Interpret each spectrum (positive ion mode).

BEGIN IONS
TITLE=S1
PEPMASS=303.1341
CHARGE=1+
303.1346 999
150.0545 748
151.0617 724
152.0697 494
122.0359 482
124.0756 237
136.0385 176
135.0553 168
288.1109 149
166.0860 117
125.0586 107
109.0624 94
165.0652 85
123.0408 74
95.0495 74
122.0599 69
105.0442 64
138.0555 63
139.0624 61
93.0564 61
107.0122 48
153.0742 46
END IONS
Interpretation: Composition C16H19N2O4+; not identified further. Eluted at 4.5 min.
Peak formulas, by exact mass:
  95.0495 C6H7O+
  105.0442 C6H5N2+
  122.0599 C7H8NO+
  124.0756 C7H10NO+
  125.0586 C7H9O2+
  135.0553 C7H7N2O+
  136.0385 C7H6NO2+
  138.0555 C7H8NO2+
  150.0545 C8H8NO2+
  152.0697 C8H10NO2+
  165.0652 C8H9N2O2+
  166.0860 C9H12NO2+
  303.1346 C16H19N2O4+ precursor

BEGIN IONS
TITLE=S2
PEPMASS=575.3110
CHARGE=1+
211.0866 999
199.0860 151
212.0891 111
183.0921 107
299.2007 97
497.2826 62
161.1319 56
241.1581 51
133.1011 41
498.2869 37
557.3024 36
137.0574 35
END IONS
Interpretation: Ion C34H43N2O6+, likely [M+H]+ of C34H42N2O6; structure open. Class: Naphthofurans. Eluted at 4.7 min.
Peak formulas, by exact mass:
  133.1011 C10H13+
  161.1319 C12H17+
  183.0921 C12H11N2+
  199.0860 C12H11N2O+
  211.0866 C13H11N2O+
  241.1581 C17H21O+
  299.2007 C20H27O2+
  497.2826 C32H37N2O3+
Chance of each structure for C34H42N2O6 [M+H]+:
  Teraspiridole B, CC(=O)OC1CC2C(C)(C)OC(=O)C=CC2(C)C2CCC3(C)OC4(CC3C12C)c1ccccc1N1C(=O)C2(CC2)NC14, p=30%
  something else, p=70%

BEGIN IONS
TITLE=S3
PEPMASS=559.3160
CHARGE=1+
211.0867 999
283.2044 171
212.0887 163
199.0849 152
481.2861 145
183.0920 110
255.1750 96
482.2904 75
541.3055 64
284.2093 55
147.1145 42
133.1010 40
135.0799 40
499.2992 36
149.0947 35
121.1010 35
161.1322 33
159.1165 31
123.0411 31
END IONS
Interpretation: Level 3: related to the [M+H]+ ion of Teraspiridole D 130092, CC(=O)OC1CC2C(C)(C)OC(=O)CCC2(C)C2CCC3(C)OC4(CC3C12C)c1ccccc1N1C(=O)C2(CC2)NC14, with -H2O (-18.0106 Da). Ion formula C34H43N2O5+. Most simply water lost: an anhydro form, or an in-source dehydration ion of the same compound, position undetermined. The link is tentative. Eluted at 4.9 min.
Peak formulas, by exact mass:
  121.1010 C9H13+
  133.1010 C10H13+
  159.1165 C12H15+
  161.1322 C12H17+
  183.0920 C12H11N2+
  199.0849 C12H11N2O+
  211.0867 C13H11N2O+
  255.1750 C18H23O+
  283.2044 C20H27O+
  481.2861 C32H37N2O2+
  482.2904 C29H40NO5+
  541.3055 C34H41N2O4+

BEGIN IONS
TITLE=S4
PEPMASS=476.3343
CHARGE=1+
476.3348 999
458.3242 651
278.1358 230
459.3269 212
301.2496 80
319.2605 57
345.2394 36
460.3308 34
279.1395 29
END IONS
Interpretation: Ion C26H47NNaO5+, likely [M+Na]+ of C26H47NO5; structure open. Eluted at 6.0 min.
Peak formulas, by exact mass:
  278.1358 C13H21NNaO4+
  345.2394 C20H34NaO3+
  458.3242 C26H45NNaO4+
  476.3348 C26H47NNaO5+ precursor

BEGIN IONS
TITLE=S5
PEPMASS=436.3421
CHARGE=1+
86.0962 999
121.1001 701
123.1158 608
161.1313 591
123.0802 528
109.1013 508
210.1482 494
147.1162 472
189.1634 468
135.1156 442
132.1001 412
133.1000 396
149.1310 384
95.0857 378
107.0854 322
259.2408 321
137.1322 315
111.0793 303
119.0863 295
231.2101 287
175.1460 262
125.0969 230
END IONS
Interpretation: Composition C26H46NO4+; not identified further. Eluted at 6.0 min.
Peak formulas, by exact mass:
  86.0962 C5H12N+
  95.0857 C7H11+
  107.0854 C8H11+
  109.1013 C8H13+
  111.0793 C7H11O+
  119.0863 C9H11+
  121.1001 C9H13+
  123.0802 C8H11O+
  123.1158 C9H15+
  125.0969 C8H13O+
  133.1000 C10H13+
  135.1156 C10H15+
  137.1322 C10H17+
  147.1162 C11H15+
  149.1310 C11H17+
  161.1313 C12H17+
  189.1634 C14H21+
  210.1482 C12H20NO2+
  231.2101 C17H27+
  259.2408 C19H31+

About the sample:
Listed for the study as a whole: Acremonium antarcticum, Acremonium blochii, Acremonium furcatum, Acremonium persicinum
Mass spectrometer: impact HD
Preparation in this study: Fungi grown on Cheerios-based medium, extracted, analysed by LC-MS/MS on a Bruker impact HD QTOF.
Medium: Cheerios-based medium
Method: LC-MS/MS, Bruker impact HD
Project: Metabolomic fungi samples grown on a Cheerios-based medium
